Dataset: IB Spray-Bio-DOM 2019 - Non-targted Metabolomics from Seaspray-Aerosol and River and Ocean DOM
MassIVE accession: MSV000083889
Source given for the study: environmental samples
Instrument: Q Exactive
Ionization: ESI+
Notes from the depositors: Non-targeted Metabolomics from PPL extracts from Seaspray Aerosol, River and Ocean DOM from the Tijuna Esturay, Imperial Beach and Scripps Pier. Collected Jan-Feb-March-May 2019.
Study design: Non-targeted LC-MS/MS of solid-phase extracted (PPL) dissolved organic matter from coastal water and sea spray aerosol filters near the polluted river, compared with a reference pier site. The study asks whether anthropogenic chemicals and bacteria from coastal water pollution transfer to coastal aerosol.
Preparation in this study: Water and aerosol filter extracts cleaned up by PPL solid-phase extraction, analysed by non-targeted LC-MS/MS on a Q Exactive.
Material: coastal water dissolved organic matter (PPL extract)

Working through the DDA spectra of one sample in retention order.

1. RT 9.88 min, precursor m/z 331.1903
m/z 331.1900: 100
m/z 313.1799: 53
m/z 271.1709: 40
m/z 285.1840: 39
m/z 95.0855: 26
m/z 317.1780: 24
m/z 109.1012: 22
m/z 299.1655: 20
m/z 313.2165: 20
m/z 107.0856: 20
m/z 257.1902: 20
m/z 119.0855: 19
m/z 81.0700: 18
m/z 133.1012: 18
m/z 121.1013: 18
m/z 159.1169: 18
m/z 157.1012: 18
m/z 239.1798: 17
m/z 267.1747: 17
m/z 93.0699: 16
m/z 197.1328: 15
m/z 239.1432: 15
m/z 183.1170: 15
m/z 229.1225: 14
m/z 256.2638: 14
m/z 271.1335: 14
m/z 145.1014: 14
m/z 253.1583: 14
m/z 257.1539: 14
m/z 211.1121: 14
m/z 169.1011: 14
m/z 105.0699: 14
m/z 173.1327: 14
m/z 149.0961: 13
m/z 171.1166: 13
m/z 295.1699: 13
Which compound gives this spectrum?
The ion is C20H27O4+.
Peak formulas, by exact mass: 81.0700 C6H9+ | 93.0699 C7H9+ | 95.0855 C7H11+ | 105.0699 C8H9+ | 107.0856 C8H11+ | 109.1012 C8H13+ | 119.0855 C9H11+ | 121.1013 C9H13+ | 133.1012 C10H13+ | 149.0961 C10H13O+ | 157.1012 C12H13+ | 159.1169 C12H15+ | 169.1011 C13H13+ | 171.1166 C13H15+ | 173.1327 C13H17+ | 183.1170 C14H15+ | 197.1328 C15H17+ | 211.1121 C15H15O+ | 229.1225 C15H17O2+ | 239.1432 C17H19O+ (C3H8O3 lost) | 239.1798 C18H23+ (C2H4O4 lost) | 253.1583 C18H21O+ (C2H6O3 lost) | 257.1539 C17H21O2+ (C3H6O2 lost) | 257.1902 C18H25O+ (C2H2O3 lost) | 267.1747 C19H23O+ (CH2O2 + H2O lost) | 271.1335 C17H19O3+ (C3H8O lost) | 295.1699 C20H23O2+ (2 H2O lost) | 313.1799 C20H25O3+ (H2O lost) | 331.1900 C20H27O4+ precursor

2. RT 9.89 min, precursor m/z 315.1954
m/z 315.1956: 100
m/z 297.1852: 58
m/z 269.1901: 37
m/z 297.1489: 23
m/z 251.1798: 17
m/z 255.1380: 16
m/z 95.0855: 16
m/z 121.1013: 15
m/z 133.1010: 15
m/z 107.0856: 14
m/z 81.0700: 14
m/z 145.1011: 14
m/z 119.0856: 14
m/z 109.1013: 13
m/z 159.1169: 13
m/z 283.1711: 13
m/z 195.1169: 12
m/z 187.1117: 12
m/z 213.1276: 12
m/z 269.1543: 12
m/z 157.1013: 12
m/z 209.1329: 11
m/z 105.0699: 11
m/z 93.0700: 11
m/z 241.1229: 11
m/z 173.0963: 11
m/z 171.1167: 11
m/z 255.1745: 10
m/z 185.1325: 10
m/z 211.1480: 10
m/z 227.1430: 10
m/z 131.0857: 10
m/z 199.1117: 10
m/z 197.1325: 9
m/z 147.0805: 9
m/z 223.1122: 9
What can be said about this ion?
The ion is C20H27O3+.
Peak formulas, by exact mass: 81.0700 C6H9+ | 93.0700 C7H9+ | 95.0855 C7H11+ | 105.0699 C8H9+ | 107.0856 C8H11+ | 109.1013 C8H13+ | 119.0856 C9H11+ | 121.1013 C9H13+ | 131.0857 C10H11+ | 133.1010 C10H13+ | 147.0805 C10H11O+ | 157.1013 C12H13+ | 159.1169 C12H15+ | 171.1167 C13H15+ | 173.0963 C12H13O+ | 185.1325 C14H17+ | 187.1117 C13H15O+ | 195.1169 C15H15+ | 197.1325 C15H17+ | 199.1117 C14H15O+ | 209.1329 C16H17+ | 211.1480 C16H19+ | 213.1276 C15H17O+ | 227.1430 C16H19O+ (C4H8O2 lost) | 241.1229 C16H17O2+ (C4H10O lost) | 251.1798 C19H23+ (CH2O2 + H2O lost) | 255.1380 C17H19O2+ (C3H8O lost) | 255.1745 C18H23O+ (C2H4O2 lost) | 269.1543 C18H21O2+ (C2H6O lost) | 269.1901 C19H25O+ (CH2O2 lost) | 297.1852 C20H25O2+ (H2O lost) | 315.1956 C20H27O3+ precursor

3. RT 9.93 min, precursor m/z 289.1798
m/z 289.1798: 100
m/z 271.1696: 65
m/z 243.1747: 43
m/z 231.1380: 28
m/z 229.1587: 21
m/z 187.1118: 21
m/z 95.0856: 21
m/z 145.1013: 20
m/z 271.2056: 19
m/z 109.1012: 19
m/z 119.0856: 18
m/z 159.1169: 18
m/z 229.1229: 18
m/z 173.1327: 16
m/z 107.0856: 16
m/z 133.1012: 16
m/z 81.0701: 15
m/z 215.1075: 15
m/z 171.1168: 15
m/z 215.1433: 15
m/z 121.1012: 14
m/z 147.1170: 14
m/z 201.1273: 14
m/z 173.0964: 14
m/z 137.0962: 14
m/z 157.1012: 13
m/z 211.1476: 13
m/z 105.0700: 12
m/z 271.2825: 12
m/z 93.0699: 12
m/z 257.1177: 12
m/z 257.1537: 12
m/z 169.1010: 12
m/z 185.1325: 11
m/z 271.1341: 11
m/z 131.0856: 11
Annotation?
The ion is C18H25O3+.
Peak formulas, by exact mass: 81.0701 C6H9+ | 93.0699 C7H9+ | 95.0856 C7H11+ | 105.0700 C8H9+ | 107.0856 C8H11+ | 109.1012 C8H13+ | 119.0856 C9H11+ | 121.1012 C9H13+ | 131.0856 C10H11+ | 133.1012 C10H13+ | 137.0962 C9H13O+ | 147.1170 C11H15+ | 157.1012 C12H13+ | 159.1169 C12H15+ | 169.1010 C13H13+ | 171.1168 C13H15+ | 173.0964 C12H13O+ | 173.1327 C13H17+ | 185.1325 C14H17+ | 187.1118 C13H15O+ | 201.1273 C14H17O+ (C4H8O2 lost) | 211.1476 C16H19+ (C2H6O3 lost) | 215.1075 C14H15O2+ (C4H10O lost) | 215.1433 C15H19O+ (C3H6O2 lost) | 229.1229 C15H17O2+ (C3H8O lost) | 229.1587 C16H21O+ (C2H4O2 lost) | 231.1380 C15H19O2+ (C3H6O lost) | 243.1747 C17H23O+ (CH2O2 lost) | 257.1537 C17H21O2+ (CH4O lost) | 271.1696 C18H23O2+ (H2O lost) | 289.1798 C18H25O3+ precursor

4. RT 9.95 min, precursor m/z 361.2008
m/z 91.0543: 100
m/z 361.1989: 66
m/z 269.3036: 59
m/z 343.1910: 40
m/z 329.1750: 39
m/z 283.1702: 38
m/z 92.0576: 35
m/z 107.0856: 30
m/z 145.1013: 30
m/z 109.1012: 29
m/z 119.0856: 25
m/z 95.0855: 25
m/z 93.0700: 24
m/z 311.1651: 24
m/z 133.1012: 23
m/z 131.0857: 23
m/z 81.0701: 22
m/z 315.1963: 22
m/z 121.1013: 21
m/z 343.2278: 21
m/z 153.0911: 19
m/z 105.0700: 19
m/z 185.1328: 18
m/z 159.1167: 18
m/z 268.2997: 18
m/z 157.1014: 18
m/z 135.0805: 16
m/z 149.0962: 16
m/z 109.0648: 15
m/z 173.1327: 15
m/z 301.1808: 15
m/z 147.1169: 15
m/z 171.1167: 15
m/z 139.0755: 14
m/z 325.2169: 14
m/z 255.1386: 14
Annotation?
The ion is C21H29O5+.
Peak formulas, by exact mass: 81.0701 C6H9+ | 91.0543 C7H7+ | 93.0700 C7H9+ | 95.0855 C7H11+ | 105.0700 C8H9+ | 107.0856 C8H11+ | 109.0648 C7H9O+ | 109.1012 C8H13+ | 119.0856 C9H11+ | 121.1013 C9H13+ | 131.0857 C10H11+ | 133.1012 C10H13+ | 135.0805 C9H11O+ | 139.0755 C8H11O2+ | 147.1169 C11H15+ | 149.0962 C10H13O+ | 153.0911 C9H13O2+ | 157.1014 C12H13+ | 159.1167 C12H15+ | 171.1167 C13H15+ | 173.1327 C13H17+ | 185.1328 C14H17+ | 255.1386 C17H19O2+ | 283.1702 C19H23O2+ (C2H6O3 lost) | 301.1808 C19H25O3+ (C2H4O2 lost) | 311.1651 C20H23O3+ (CH6O2 lost) | 315.1963 C20H27O3+ (CH2O2 lost) | 329.1750 C20H25O4+ (CH4O lost) | 343.1910 C21H27O4+ (H2O lost) | 361.1989 C21H29O5+ precursor

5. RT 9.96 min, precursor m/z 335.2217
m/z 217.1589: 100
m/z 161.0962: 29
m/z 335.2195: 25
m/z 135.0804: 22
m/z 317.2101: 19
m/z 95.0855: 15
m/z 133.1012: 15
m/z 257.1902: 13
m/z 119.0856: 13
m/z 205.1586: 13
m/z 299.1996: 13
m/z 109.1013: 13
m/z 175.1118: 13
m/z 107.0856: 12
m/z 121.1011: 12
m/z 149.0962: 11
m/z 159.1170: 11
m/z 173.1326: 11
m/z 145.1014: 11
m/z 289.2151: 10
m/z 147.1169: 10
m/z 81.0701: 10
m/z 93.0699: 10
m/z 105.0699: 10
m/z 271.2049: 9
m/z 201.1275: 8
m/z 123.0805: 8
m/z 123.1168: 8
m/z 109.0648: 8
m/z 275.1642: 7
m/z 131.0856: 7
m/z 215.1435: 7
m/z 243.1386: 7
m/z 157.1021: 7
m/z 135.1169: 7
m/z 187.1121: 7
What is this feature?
The ion is C20H31O4+.
Peak formulas, by exact mass: 81.0701 C6H9+ | 93.0699 C7H9+ | 95.0855 C7H11+ | 105.0699 C8H9+ | 107.0856 C8H11+ | 109.0648 C7H9O+ | 109.1013 C8H13+ | 119.0856 C9H11+ | 121.1011 C9H13+ | 123.0805 C8H11O+ | 123.1168 C9H15+ | 131.0856 C10H11+ | 133.1012 C10H13+ | 135.0804 C9H11O+ | 135.1169 C10H15+ | 147.1169 C11H15+ | 149.0962 C10H13O+ | 157.1021 C12H13+ | 159.1170 C12H15+ | 161.0962 C11H13O+ | 173.1326 C13H17+ | 175.1118 C12H15O+ | 187.1121 C13H15O+ | 201.1275 C14H17O+ | 205.1586 C14H21O+ | 215.1435 C15H19O+ | 217.1589 C15H21O+ | 257.1902 C18H25O+ (C2H6O3 lost) | 271.2049 C19H27O+ (CH2O2 + H2O lost) | 275.1642 C17H23O3+ (C3H8O lost) | 335.2195 C20H31O4+ precursor
